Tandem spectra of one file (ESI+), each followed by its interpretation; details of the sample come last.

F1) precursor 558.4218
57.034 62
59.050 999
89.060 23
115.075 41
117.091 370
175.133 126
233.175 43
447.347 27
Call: Best structure, with high confidence: PPG (9), CC(O)COC(C)COC(C)COC(C)COC(C)COC(C)COC(C)COC(C)COC(C)CO (C27H56O10, [M+NH4]+). Likely class: Organooxygen compounds. Observed at 4.9 min.
Candidates for C27H56O10 [M+NH4]+, with the chance of each: PPG (9), CC(O)COC(C)COC(C)COC(C)COC(C)COC(C)COC(C)COC(C)COC(C)CO (97%) | not listed (3%)
Annotated peaks: 57.034 C3H5O+ | 59.050 C3H7O+ | 115.075 C6H11O2+ | 117.091 C6H13O2+ | 175.133 C9H19O3+ | 233.175 C12H25O4+

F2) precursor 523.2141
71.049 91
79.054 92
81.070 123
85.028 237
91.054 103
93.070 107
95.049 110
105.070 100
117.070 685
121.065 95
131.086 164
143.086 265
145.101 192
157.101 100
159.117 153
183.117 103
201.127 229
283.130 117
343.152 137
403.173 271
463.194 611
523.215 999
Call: Ion C24H36NaO11+, likely [M+Na]+ of C24H36O11; structure open. Observed at 4.7 min.
Annotated peaks: 71.049 C4H7O+ | 79.054 C6H7+ | 81.070 C6H9+ | 85.028 C4H5O2+ | 91.054 C7H7+ | 93.070 C7H9+ | 95.049 C6H7O+ | 105.070 C8H9+ | 117.070 C9H9+ | 121.065 C8H9O+ | 131.086 C10H11+ | 143.086 C11H11+ | 145.101 C11H13+ | 157.101 C12H13+ | 159.117 C12H15+ | 183.117 C14H15+ | 201.127 C14H17O+ | 283.130 C16H20NaO3+ | 343.152 C18H24NaO5+ | 403.173 C20H28NaO7+ | 463.194 C22H32NaO9+ loss of C2H4O2 | 523.215 C24H36NaO11+ precursor

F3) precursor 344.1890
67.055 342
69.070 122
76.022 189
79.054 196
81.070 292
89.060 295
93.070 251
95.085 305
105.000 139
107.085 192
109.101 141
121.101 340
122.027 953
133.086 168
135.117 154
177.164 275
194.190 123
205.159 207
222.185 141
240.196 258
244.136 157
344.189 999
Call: Ion formula C17H30NO4S+; adduct and structure open. Likely class: Carboxylic acids and derivatives. Observed at 4.7 min.
Annotated peaks: 67.055 C5H7+ | 69.070 C5H9+ | 76.022 C2H6NS+ | 79.054 C6H7+ | 81.070 C6H9+ | 93.070 C7H9+ | 95.085 C7H11+ | 105.000 C3H5O2S+ | 107.085 C8H11+ | 109.101 C8H13+ | 121.101 C9H13+ | 122.027 C3H8NO2S+ | 135.117 C10H15+ | 177.164 C13H21+ | 194.190 C13H24N+ | 205.159 C14H21O+ | 222.185 C14H24NO+ | 240.196 C14H26NO2+ | 244.136 C12H22NO2S+ | 344.189 C17H30NO4S+ precursor

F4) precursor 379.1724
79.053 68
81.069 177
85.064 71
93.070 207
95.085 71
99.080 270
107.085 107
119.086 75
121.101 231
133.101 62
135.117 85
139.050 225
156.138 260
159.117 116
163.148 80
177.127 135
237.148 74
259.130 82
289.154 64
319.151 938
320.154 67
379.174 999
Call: Ion C18H28NaO7+, likely [M+Na]+ of C18H28O7; structure open. Observed at 4.7 min.
Annotated peaks: 79.053 C6H7+ | 81.069 C6H9+ | 85.064 C5H9O+ | 93.070 C7H9+ | 95.085 C7H11+ | 99.080 C6H11O+ | 107.085 C8H11+ | 119.086 C9H11+ | 121.101 C9H13+ | 135.117 C10H15+ | 159.117 C12H15+ | 163.148 C12H19+ | 177.127 C12H17O+ | 237.148 C14H21O3+ | 259.130 C14H20NaO3+ | 319.151 C16H24NaO5+ loss of C2H4O2 | 379.174 C18H28NaO7+ precursor

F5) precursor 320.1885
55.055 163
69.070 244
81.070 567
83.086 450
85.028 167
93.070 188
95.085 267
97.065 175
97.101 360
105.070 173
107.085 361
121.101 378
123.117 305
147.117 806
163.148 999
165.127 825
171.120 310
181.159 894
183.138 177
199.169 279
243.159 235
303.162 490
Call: Ion formula C15H30NO4S+; adduct and structure open. Likely class: Carboxylic acids and derivatives. Observed at 4.7 min.
Annotated peaks: 55.055 C4H7+ | 69.070 C5H9+ | 81.070 C6H9+ | 83.086 C6H11+ | 85.028 C4H5O2+ | 93.070 C7H9+ | 95.085 C7H11+ | 97.065 C6H9O+ | 97.101 C7H13+ | 105.070 C8H9+ | 107.085 C8H11+ | 121.101 C9H13+ | 123.117 C9H15+ | 147.117 C11H15+ | 163.148 C12H19+ | 165.127 C11H17O+ | 171.120 C10H19S+ | 181.159 C12H21O+ | 183.138 C11H19O2+ | 199.169 C12H23O2+ | 243.159 C13H23O4+ loss of C2H7NS | 303.162 C15H27O4S+ loss of NH3

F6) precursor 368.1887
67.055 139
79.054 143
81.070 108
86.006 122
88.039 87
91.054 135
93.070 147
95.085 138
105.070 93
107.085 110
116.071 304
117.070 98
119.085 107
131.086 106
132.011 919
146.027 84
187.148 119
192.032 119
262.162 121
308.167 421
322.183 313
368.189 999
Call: Ion C19H30NO4S+, likely [M+H]+ of C19H29NO4S; structure open. Observed at 4.7 min.
Annotated peaks: 67.055 C5H7+ | 79.054 C6H7+ | 81.070 C6H9+ | 86.006 C3H4NS+ | 88.039 C3H6NO2+ | 91.054 C7H7+ | 93.070 C7H9+ | 95.085 C7H11+ | 105.070 C8H9+ | 107.085 C8H11+ | 116.071 C5H10NO2+ | 117.070 C9H9+ | 119.085 C9H11+ | 131.086 C10H11+ | 132.011 C4H6NO2S+ | 146.027 C5H8NO2S+ | 187.148 C14H19+ | 192.032 C6H10NO4S+ | 262.162 C16H24NS+ | 308.167 C17H26NO2S+ loss of C2H4O2 | 322.183 C18H28NO2S+ loss of CH2O2 | 368.189 C19H30NO4S+ precursor

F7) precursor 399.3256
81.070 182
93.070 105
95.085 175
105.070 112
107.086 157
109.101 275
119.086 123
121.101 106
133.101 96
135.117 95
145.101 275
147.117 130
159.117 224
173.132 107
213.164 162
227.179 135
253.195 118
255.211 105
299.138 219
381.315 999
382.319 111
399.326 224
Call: Ion formula C27H43O2+; adduct and structure open. Likely class: Steroids and steroid derivatives. Observed at 4.7 min.
Annotated peaks: 81.070 C6H9+ | 93.070 C7H9+ | 95.085 C7H11+ | 105.070 C8H9+ | 107.086 C8H11+ | 109.101 C8H13+ | 119.086 C9H11+ | 121.101 C9H13+ | 135.117 C10H15+ | 145.101 C11H13+ | 147.117 C11H15+ | 159.117 C12H15+ | 173.132 C13H17+ | 213.164 C16H21+ | 227.179 C17H23+ | 253.195 C19H25+ | 255.211 C19H27+ | 381.315 C27H41O+ loss of H2O | 399.326 C27H43O2+ precursor

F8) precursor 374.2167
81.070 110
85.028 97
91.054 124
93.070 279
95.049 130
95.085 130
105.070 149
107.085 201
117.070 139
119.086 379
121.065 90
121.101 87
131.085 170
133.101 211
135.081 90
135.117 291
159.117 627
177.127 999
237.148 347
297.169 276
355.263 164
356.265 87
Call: Ion C18H32NO7+, likely [M+NH4]+ of C18H28O7; structure open. Observed at 4.7 min.
Annotated peaks: 81.070 C6H9+ | 85.028 C4H5O2+ | 91.054 C7H7+ | 93.070 C7H9+ | 95.049 C6H7O+ | 95.085 C7H11+ | 105.070 C8H9+ | 107.085 C8H11+ | 117.070 C9H9+ | 119.086 C9H11+ | 121.065 C8H9O+ | 121.101 C9H13+ | 131.085 C10H11+ | 135.081 C9H11O+ | 135.117 C10H15+ | 159.117 C12H15+ | 177.127 C12H17O+ | 237.148 C14H21O3+ | 297.169 C16H25O5+ loss of C2H7NO2

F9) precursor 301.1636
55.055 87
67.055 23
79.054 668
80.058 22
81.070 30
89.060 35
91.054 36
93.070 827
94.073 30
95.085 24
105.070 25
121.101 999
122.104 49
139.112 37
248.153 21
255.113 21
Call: Ion C15H25O6+, likely [M+H]+ of C15H24O6; structure open. Observed at 4.8 min.
Annotated peaks: 55.055 C4H7+ | 79.054 C6H7+ | 93.070 C7H9+ | 121.101 C9H13+

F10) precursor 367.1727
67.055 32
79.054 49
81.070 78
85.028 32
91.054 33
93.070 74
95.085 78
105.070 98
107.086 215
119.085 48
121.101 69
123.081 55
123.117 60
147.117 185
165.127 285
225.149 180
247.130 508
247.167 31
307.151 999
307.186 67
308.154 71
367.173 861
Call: Ion C17H28NaO7+, likely [M+Na]+ of C17H28O7; structure open. Likely class: Carboxylic acids and derivatives. Observed at 4.6 min.
Annotated peaks: 79.054 C6H7+ | 81.070 C6H9+ | 93.070 C7H9+ | 95.085 C7H11+ | 105.070 C8H9+ | 107.086 C8H11+ | 119.085 C9H11+ | 121.101 C9H13+ | 123.081 C8H11O+ | 123.117 C9H15+ | 147.117 C11H15+ | 165.127 C11H17O+ | 225.149 C13H21O3+ | 247.130 C13H20NaO3+ | 307.151 C15H24NaO5+ loss of C2H4O2 | 367.173 C17H28NaO7+ precursor

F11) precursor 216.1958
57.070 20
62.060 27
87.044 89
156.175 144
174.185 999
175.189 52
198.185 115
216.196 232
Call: Ion formula C12H26NO2+; adduct and structure open. Likely class: Carboxylic acids and derivatives. Observed at 4.7 min.
Annotated peaks: 87.044 C4H7O2+ | 156.175 C10H22N+ loss of C2H4O2 | 174.185 C10H24NO+ loss of C2H2O | 198.185 C12H24NO+ loss of H2O | 216.196 C12H26NO2+ precursor

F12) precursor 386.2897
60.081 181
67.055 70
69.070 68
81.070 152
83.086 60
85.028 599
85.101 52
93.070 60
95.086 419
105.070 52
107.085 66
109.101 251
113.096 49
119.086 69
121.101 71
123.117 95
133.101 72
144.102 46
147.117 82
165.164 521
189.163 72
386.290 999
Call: Level 3: CAR 14:1;O | C21H39NO5 | [M+H]+. Observed at 4.9 min.
Annotated peaks: 60.081 C3H10N+ | 67.055 C5H7+ | 69.070 C5H9+ | 81.070 C6H9+ | 83.086 C6H11+ | 85.028 C4H5O2+ | 85.101 C6H13+ | 93.070 C7H9+ | 95.086 C7H11+ | 105.070 C8H9+ | 107.085 C8H11+ | 109.101 C8H13+ | 113.096 C7H13O+ | 119.086 C9H11+ | 121.101 C9H13+ | 123.117 C9H15+ | 144.102 C7H14NO2+ | 147.117 C11H15+ | 165.164 C12H21+ | 189.163 C14H21+ | 386.290 C21H40NO5+ precursor

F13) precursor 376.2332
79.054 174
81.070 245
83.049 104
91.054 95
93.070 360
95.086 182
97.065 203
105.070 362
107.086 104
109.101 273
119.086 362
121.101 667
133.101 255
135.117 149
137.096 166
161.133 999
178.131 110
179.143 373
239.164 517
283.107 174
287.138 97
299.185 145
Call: Ion C18H34NO7+, likely [M+NH4]+ of C18H30O7; structure open. Observed at 4.8 min.
Annotated peaks: 79.054 C6H7+ | 81.070 C6H9+ | 83.049 C5H7O+ | 91.054 C7H7+ | 93.070 C7H9+ | 95.086 C7H11+ | 97.065 C6H9O+ | 105.070 C8H9+ | 107.086 C8H11+ | 109.101 C8H13+ | 119.086 C9H11+ | 121.101 C9H13+ | 135.117 C10H15+ | 137.096 C9H13O+ | 161.133 C12H17+ | 179.143 C12H19O+ | 239.164 C14H23O3+ | 299.185 C16H27O5+ loss of C2H7NO2

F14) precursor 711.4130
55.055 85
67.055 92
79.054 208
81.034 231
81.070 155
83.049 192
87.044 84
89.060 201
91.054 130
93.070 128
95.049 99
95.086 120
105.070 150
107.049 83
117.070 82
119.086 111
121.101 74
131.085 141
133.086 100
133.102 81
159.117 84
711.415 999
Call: Ion C32H64NaO15+, likely [M+Na]+ of C32H64O15; structure open. Another ion of the same compound would help confirm this. Observed at 4.7 min.
Annotated peaks: 55.055 C4H7+ | 67.055 C5H7+ | 79.054 C6H7+ | 81.034 C5H5O+ | 81.070 C6H9+ | 83.049 C5H7O+ | 87.044 C4H7O2+ | 89.060 C4H9O2+ | 91.054 C7H7+ | 93.070 C7H9+ | 95.049 C6H7O+ | 95.086 C7H11+ | 105.070 C8H9+ | 107.049 C7H7O+ | 117.070 C9H9+ | 119.086 C9H11+ | 121.101 C9H13+ | 131.085 C10H11+ | 159.117 C12H15+ | 711.415 C32H64NaO15+ precursor

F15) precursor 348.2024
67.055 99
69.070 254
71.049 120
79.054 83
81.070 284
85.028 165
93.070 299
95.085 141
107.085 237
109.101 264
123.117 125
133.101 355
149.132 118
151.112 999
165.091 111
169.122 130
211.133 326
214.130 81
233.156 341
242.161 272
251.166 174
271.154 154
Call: Ion C16H30NO7+, likely [M+NH4]+ of C16H26O7; structure open. Observed at 4.7 min.
Annotated peaks: 67.055 C5H7+ | 69.070 C5H9+ | 71.049 C4H7O+ | 79.054 C6H7+ | 81.070 C6H9+ | 85.028 C4H5O2+ | 93.070 C7H9+ | 95.085 C7H11+ | 107.085 C8H11+ | 109.101 C8H13+ | 123.117 C9H15+ | 149.132 C11H17+ | 151.112 C10H15O+ | 165.091 C10H13O2+ | 169.122 C10H17O2+ | 211.133 C12H19O3+ | 271.154 C14H23O5+ loss of C2H7NO2

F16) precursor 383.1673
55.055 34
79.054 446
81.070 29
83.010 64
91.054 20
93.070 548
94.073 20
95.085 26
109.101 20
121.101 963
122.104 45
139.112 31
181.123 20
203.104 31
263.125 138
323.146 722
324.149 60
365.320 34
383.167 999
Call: Ion C17H28NaO8+, likely [M+Na]+ of C17H28O8; structure open. Likely class: Carboxylic acids and derivatives. Observed at 4.8 min.
Candidates for C17H28O8 [M+Na]+, with the chance of each: 4,6,8-triacetyloxynonan-2-yl acetate, CC(=O)OC(C)CC(CC(CC(C)OC(C)=O)OC(C)=O)OC(C)=O (6%) | [(2R,3R,4R,5S)-3,4,5-triacetyloxynonan-2-yl] acetate, CCCCC(OC(C)=O)C(OC(C)=O)C(OC(C)=O)C(C)OC(C)=O (4%) | not listed (90%)
Annotated peaks: 79.054 C6H7+ | 83.010 C2H4NaO2+ | 93.070 C7H9+ | 121.101 C9H13+ | 263.125 C13H20NaO4+ | 323.146 C15H24NaO6+ loss of C2H4O2 | 383.167 C17H28NaO8+ precursor

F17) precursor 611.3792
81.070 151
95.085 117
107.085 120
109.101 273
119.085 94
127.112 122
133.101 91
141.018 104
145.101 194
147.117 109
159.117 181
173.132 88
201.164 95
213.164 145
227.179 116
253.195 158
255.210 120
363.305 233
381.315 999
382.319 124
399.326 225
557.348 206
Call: Ion formula C33H55O10+; adduct and structure open. Likely class: Steroids and steroid derivatives. Observed at 4.7 min.
Annotated peaks: 81.070 C6H9+ | 95.085 C7H11+ | 107.085 C8H11+ | 109.101 C8H13+ | 119.085 C9H11+ | 127.112 C8H15O+ | 141.018 C6H5O4+ | 145.101 C11H13+ | 147.117 C11H15+ | 159.117 C12H15+ | 173.132 C13H17+ | 201.164 C15H21+ | 213.164 C16H21+ | 227.179 C17H23+ | 253.195 C19H25+ | 255.210 C19H27+ | 381.315 C27H41O+ | 399.326 C27H43O2+ | 557.348 C33H49O7+ loss of 3 H2O

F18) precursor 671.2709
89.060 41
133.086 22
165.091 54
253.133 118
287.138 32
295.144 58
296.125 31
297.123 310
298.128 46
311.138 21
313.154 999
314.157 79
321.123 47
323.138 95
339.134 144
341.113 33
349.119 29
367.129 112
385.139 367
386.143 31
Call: No confident match or formula. Observed at 4.8 min.

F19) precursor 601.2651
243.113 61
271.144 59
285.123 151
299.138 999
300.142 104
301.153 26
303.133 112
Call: Ion formula C33H37N4O7+; adduct and structure open. Likely class: Tetrapyrroles and derivatives. Observed at 4.8 min.
Annotated peaks: 243.113 C14H15N2O2+ | 271.144 C16H19N2O2+ | 285.123 C16H17N2O3+ | 299.138 C17H19N2O3+ | 303.133 C16H19N2O4+

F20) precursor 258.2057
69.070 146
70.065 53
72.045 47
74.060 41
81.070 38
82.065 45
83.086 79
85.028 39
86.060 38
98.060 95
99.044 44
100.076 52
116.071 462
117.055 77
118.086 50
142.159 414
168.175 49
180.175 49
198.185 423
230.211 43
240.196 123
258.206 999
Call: Ion formula C14H28NO3+; adduct and structure open. Observed at 4.7 min.
Annotated peaks: 69.070 C5H9+ | 70.065 C4H8N+ | 72.045 C3H6NO+ | 74.060 C3H8NO+ | 81.070 C6H9+ | 82.065 C5H8N+ | 83.086 C6H11+ | 85.028 C4H5O2+ | 86.060 C4H8NO+ | 98.060 C5H8NO+ | 99.044 C5H7O2+ | 100.076 C5H10NO+ | 116.071 C5H10NO2+ | 117.055 C5H9O3+ | 118.086 C5H12NO2+ | 142.159 C9H20N+ | 168.175 C11H22N+ loss of C3H6O3 | 180.175 C12H22N+ loss of C2H6O3 | 198.185 C12H24NO+ loss of C2H4O2 | 230.211 C13H28NO2+ loss of CO | 240.196 C14H26NO2+ loss of H2O | 258.206 C14H28NO3+ precursor

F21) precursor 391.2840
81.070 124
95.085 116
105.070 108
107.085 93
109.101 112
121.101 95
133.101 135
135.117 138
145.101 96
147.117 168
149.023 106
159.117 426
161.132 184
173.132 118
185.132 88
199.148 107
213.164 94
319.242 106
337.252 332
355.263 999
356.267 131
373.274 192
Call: Ion C24H39O4+, likely [M+H]+ of C24H38O4; structure open. Likely class: Steroids and steroid derivatives. Observed at 4.8 min.
Candidates for C24H38O4 [M+H]+, with the chance of each: 3beta,6beta-Dihydroxychol-4-en-24-oic Acid, CC(CCC(=O)O)C1CCC2C3CC(O)C4=CC(O)CCC4(C)C3CCC12C (6%) | 3beta,7beta-Dihydroxychol-5-en-24-oic Acid, CC(CCC(=O)O)C1CCC2C3C(O)C=C4CC(O)CCC4(C)C3CCC12C (6%) | not listed (88%)
Annotated peaks: 81.070 C6H9+ | 95.085 C7H11+ | 105.070 C8H9+ | 107.085 C8H11+ | 109.101 C8H13+ | 121.101 C9H13+ | 135.117 C10H15+ | 145.101 C11H13+ | 147.117 C11H15+ | 149.023 C8H5O3+ | 159.117 C12H15+ | 161.132 C12H17+ | 173.132 C13H17+ | 185.132 C14H17+ | 199.148 C15H19+ | 213.164 C16H21+ | 319.242 C24H31+ loss of H8O4 | 337.252 C24H33O+ loss of 3 H2O | 355.263 C24H35O2+ loss of 2 H2O | 373.274 C24H37O3+ loss of H2O

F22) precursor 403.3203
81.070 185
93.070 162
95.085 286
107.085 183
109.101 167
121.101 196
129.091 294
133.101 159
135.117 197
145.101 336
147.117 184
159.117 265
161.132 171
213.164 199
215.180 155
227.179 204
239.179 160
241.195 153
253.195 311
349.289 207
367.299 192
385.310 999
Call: Ion formula C26H43O3+; adduct and structure open. Likely class: Steroids and steroid derivatives. Observed at 4.8 min.
Annotated peaks: 81.070 C6H9+ | 93.070 C7H9+ | 95.085 C7H11+ | 107.085 C8H11+ | 109.101 C8H13+ | 121.101 C9H13+ | 129.091 C7H13O2+ | 135.117 C10H15+ | 145.101 C11H13+ | 147.117 C11H15+ | 159.117 C12H15+ | 161.132 C12H17+ | 213.164 C16H21+ | 215.180 C16H23+ | 227.179 C17H23+ | 241.195 C18H25+ | 349.289 C26H37+ loss of 3 H2O | 367.299 C26H39O+ loss of 2 H2O | 385.310 C26H41O2+ loss of H2O

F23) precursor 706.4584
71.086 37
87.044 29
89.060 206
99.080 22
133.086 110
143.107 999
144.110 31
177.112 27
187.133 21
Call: Ion C32H68NO15+, likely [M+NH4]+ of C32H64O15; structure open. Observed at 4.7 min.
Candidates for C32H64O15 [M+NH4]+, with the chance of each: CCCCCC(=O)OCCOCCOCCOCCOCCOCCOCCOCCOCCOCCOCCOCCOCCO (in silico) (18%) | not listed (82%)
Annotated peaks: 89.060 C4H9O2+ | 143.107 C8H15O2+

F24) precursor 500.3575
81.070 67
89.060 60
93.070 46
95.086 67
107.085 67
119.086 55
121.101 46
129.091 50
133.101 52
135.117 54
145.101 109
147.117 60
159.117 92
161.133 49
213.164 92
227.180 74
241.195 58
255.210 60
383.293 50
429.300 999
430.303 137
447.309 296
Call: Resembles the [M+NH4]+ spectrum of trihydroxycholestanoic acid (CC(CCCC(C)C1CCC2C3C(O)CC4CC(O)CCC4(C)C3CC(O)C12C)C(=O)O, m/z 468.3684); the precursor differs by +O2. That gives C27H46O7 ([M+NH4]+). Likely change: two more oxygens. Treat the relationship as a lead only. Observed at 4.8 min.
Annotated peaks: 81.070 C6H9+ | 93.070 C7H9+ | 95.086 C7H11+ | 107.085 C8H11+ | 119.086 C9H11+ | 121.101 C9H13+ | 129.091 C7H13O2+ | 135.117 C10H15+ | 145.101 C11H13+ | 147.117 C11H15+ | 159.117 C12H15+ | 161.133 C12H17+ | 213.164 C16H21+ | 227.180 C17H23+ | 241.195 C18H25+ | 255.210 C19H27+ | 429.300 C27H41O4+ loss of H9NO3 | 447.309 C27H43O5+ loss of 2 H2O + NH3

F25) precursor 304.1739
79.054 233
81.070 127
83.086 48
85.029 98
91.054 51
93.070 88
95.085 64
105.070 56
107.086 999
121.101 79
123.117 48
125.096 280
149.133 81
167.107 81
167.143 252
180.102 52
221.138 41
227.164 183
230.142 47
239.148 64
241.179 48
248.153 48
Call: Ion C14H26NO6+, likely [M+NH4]+ of C14H22O6; structure open. Observed at 4.8 min.
Annotated peaks: 79.054 C6H7+ | 81.070 C6H9+ | 83.086 C6H11+ | 85.029 C4H5O2+ | 91.054 C7H7+ | 93.070 C7H9+ | 95.085 C7H11+ | 105.070 C8H9+ | 107.086 C8H11+ | 121.101 C9H13+ | 123.117 C9H15+ | 125.096 C8H13O+ | 149.133 C11H17+ | 167.107 C10H15O2+ | 167.143 C11H19O+ | 221.138 C10H21O5+ loss of C4H5NO | 227.164 C13H23O3+ loss of CH3NO3 | 239.148 C10H23O6+ loss of C4H3N

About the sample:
Organism: Homo sapiens
Acquired on: Q Exactive
Study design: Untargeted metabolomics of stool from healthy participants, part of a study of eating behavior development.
Run details: method: C18 RP-UHPLC, Q Exactive, positive mode; clinical group: healthy; extract: ethanol-water (9:1); material: stool
Data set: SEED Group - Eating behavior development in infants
Tags: Metabolomics
